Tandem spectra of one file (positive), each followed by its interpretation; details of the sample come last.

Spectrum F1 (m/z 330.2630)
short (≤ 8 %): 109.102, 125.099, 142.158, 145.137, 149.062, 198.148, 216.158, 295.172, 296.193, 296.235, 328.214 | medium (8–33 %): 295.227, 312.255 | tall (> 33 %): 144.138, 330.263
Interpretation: C18H36NO4+; most likely C18H35NO4 as [M+H]+. No structure assigned. RT 233 s.
Peaks:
- m/z 109.102 C8H13+
- m/z 142.158 C9H20N+
- m/z 144.138 C8H18NO+
- m/z 198.148 C11H20NO2+
- m/z 216.158 C11H22NO3+
- m/z 295.227 C18H31O3+
- m/z 312.255 C18H34NO3+
- m/z 330.263 C18H36NO4+ precursor

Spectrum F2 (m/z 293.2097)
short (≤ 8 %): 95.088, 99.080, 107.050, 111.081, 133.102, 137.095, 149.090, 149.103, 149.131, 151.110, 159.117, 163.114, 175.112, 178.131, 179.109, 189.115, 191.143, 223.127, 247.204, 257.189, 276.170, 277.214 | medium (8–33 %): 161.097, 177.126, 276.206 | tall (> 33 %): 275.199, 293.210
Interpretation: Composition C18H29O3+; not identified further. RT 290 s.
Peaks:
- m/z 99.080 C6H11O+
- m/z 107.050 C7H7O+
- m/z 111.081 C7H11O+
- m/z 133.102 C10H13+
- m/z 137.095 C9H13O+
- m/z 149.131 C11H17+
- m/z 151.110 C10H15O+
- m/z 159.117 C12H15+
- m/z 161.097 C11H13O+
- m/z 175.112 C12H15O+
- m/z 177.126 C12H17O+
- m/z 191.143 C13H19O+
- m/z 247.204 C17H27O+
- m/z 257.189 C18H25O+
- m/z 275.199 C18H27O2+
- m/z 293.210 C18H29O3+ precursor

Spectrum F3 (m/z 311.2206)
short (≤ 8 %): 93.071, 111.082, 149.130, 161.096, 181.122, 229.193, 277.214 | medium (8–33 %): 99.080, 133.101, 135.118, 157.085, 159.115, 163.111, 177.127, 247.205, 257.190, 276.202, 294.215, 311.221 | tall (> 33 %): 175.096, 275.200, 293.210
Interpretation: Composition C18H31O4+; not identified further. Likely class: Fatty Acyls. RT 296 s.
Peaks:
- m/z 93.071 C7H9+
- m/z 99.080 C6H11O+
- m/z 111.082 C7H11O+
- m/z 133.101 C10H13+
- m/z 135.118 C10H15+
- m/z 157.085 C8H13O3+
- m/z 159.115 C12H15+
- m/z 161.096 C11H13O+
- m/z 163.111 C11H15O+
- m/z 175.096 C8H15O4+
- m/z 177.127 C12H17O+
- m/z 181.122 C11H17O2+
- m/z 229.193 C17H25+
- m/z 247.205 C17H27O+
- m/z 257.190 C18H25O+
- m/z 275.200 C18H27O2+
- m/z 293.210 C18H29O3+
- m/z 311.221 C18H31O4+ precursor

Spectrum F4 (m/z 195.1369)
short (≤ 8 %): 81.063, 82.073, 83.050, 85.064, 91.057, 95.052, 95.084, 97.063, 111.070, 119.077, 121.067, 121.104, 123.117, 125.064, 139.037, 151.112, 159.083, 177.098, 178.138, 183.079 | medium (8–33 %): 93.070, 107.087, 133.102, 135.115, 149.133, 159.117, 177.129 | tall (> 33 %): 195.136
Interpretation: Composition C12H19O2+; not identified further. RT 319 s.
Peaks:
- m/z 83.050 C5H7O+
- m/z 85.064 C5H9O+
- m/z 93.070 C7H9+
- m/z 95.084 C7H11+
- m/z 97.063 C6H9O+
- m/z 121.067 C8H9O+
- m/z 123.117 C9H15+
- m/z 133.102 C10H13+
- m/z 149.133 C11H17+
- m/z 151.112 C10H15O+
- m/z 159.117 C12H15+
- m/z 177.129 C12H17O+
- m/z 195.136 C12H19O2+ precursor

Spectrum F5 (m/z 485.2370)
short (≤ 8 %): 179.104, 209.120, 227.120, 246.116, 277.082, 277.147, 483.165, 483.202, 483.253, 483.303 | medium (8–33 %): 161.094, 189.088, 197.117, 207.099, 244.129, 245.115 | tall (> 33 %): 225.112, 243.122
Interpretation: Composition C24H37O10+; not identified further. Another ion of the same compound would help confirm this. RT 211 s.
Peaks:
- m/z 161.094 C11H13O+
- m/z 179.104 C11H15O2+
- m/z 197.117 C11H17O3+
- m/z 207.099 C12H15O3+
- m/z 225.112 C12H17O4+
- m/z 243.122 C12H19O5+
- m/z 245.115 C15H17O3+

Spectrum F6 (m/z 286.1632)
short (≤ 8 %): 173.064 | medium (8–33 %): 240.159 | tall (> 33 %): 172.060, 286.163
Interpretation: C14H24NO5+; most likely C14H23NO5 as [M+H]+. No structure assigned. RT 145 s.
Peaks:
- m/z 172.060 C7H10NO4+
- m/z 240.159 C13H22NO3+
- m/z 286.163 C14H24NO5+ precursor

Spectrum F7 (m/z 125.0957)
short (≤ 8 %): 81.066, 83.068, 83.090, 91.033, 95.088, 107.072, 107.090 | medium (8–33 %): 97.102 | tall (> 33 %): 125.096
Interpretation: Composition C8H13O+; not identified further. RT 185 s.
Peaks:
- m/z 97.102 C7H13+
- m/z 125.096 C8H13O+ precursor

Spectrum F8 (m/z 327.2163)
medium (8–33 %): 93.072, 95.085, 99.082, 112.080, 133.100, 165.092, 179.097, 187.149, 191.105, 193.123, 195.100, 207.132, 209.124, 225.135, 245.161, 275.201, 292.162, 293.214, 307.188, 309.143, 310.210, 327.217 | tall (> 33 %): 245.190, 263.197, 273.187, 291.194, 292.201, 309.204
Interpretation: Best ion formula, uncertain: C18H31O5+. RT 288 s.
Peaks:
- m/z 93.072 C7H9+
- m/z 95.085 C7H11+
- m/z 99.082 C6H11O+
- m/z 133.100 C10H13+
- m/z 165.092 C10H13O2+
- m/z 193.123 C12H17O2+
- m/z 195.100 C11H15O3+
- m/z 245.190 C17H25O+
- m/z 273.187 C18H25O2+
- m/z 291.194 C18H27O3+
- m/z 309.204 C18H29O4+
- m/z 327.217 C18H31O5+ precursor

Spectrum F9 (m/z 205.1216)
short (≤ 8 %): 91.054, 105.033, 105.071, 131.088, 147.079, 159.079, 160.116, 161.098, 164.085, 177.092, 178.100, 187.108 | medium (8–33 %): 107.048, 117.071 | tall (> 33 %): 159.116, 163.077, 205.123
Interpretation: Composition C13H17O2+; not identified further. Likely class: Phenylpropanoic acids. RT 210 s.
Peaks:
- m/z 91.054 C7H7+
- m/z 105.033 C7H5O+
- m/z 105.071 C8H9+
- m/z 107.048 C7H7O+
- m/z 117.071 C9H9+
- m/z 147.079 C10H11O+
- m/z 159.079 C11H11O+
- m/z 159.116 C12H15+
- m/z 161.098 C11H13O+
- m/z 163.077 C10H11O2+
- m/z 177.092 C11H13O2+

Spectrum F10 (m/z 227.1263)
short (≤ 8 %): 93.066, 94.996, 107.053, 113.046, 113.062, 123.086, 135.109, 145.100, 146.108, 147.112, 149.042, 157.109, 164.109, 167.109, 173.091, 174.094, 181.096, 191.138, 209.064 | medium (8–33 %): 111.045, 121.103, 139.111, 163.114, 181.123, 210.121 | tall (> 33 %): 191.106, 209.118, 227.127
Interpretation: Composition C12H19O4+; not identified further. RT 190 s.
Peaks:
- m/z 111.045 C6H7O2+
- m/z 139.111 C9H15O+
- m/z 145.100 C11H13+
- m/z 167.109 C10H15O2+
- m/z 181.123 C11H17O2+
- m/z 191.106 C12H15O2+
- m/z 209.118 C12H17O3+
- m/z 227.127 C12H19O4+ precursor

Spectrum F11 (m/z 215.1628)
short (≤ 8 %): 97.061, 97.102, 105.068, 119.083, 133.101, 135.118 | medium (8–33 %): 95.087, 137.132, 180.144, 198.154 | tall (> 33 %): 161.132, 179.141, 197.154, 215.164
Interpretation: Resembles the [M+H]+ spectrum of 3-hydroxylauric acid (CCCCCCCCCC(O)CC(=O)O, m/z 217.1798); the precursor differs by -H2. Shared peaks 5, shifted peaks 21. Formula C12H22O3, [M+H]+. Most simply two fewer hydrogens (one more ring or double bond), position undetermined. The scaffold is a hypothesis. RT 234 s.
Peaks:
- m/z 95.087 C7H11+
- m/z 97.102 C7H13+
- m/z 105.068 C8H9+
- m/z 133.101 C10H13+
- m/z 135.118 C10H15+
- m/z 137.132 C10H17+
- m/z 161.132 C12H17+
- m/z 179.141 C12H19O+
- m/z 197.154 C12H21O2+
- m/z 215.164 C12H23O3+ precursor

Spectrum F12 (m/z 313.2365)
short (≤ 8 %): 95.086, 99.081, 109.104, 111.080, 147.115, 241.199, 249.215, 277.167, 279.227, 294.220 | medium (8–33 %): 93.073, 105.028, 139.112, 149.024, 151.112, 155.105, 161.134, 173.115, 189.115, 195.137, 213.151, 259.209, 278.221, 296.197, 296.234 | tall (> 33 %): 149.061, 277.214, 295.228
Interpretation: Composition C18H33O4+; not identified further. RT 250 s.
Peaks:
- m/z 95.086 C7H11+
- m/z 99.081 C6H11O+
- m/z 111.080 C7H11O+
- m/z 139.112 C9H15O+
- m/z 147.115 C11H15+
- m/z 149.061 C9H9O2+
- m/z 151.112 C10H15O+
- m/z 155.105 C9H15O2+
- m/z 161.134 C12H17+
- m/z 173.115 C9H17O3+
- m/z 195.137 C12H19O2+
- m/z 213.151 C12H21O3+
- m/z 277.214 C18H29O2+
- m/z 295.228 C18H31O3+

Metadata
Source given for the study: environmental samples
Acquired on: maXis
This injection: material: soil swab near human cadaver; treatment: cadaver decomposition; setting: temperate forest facility; method: reverse phase C18, positive ESI, maXis II
Study: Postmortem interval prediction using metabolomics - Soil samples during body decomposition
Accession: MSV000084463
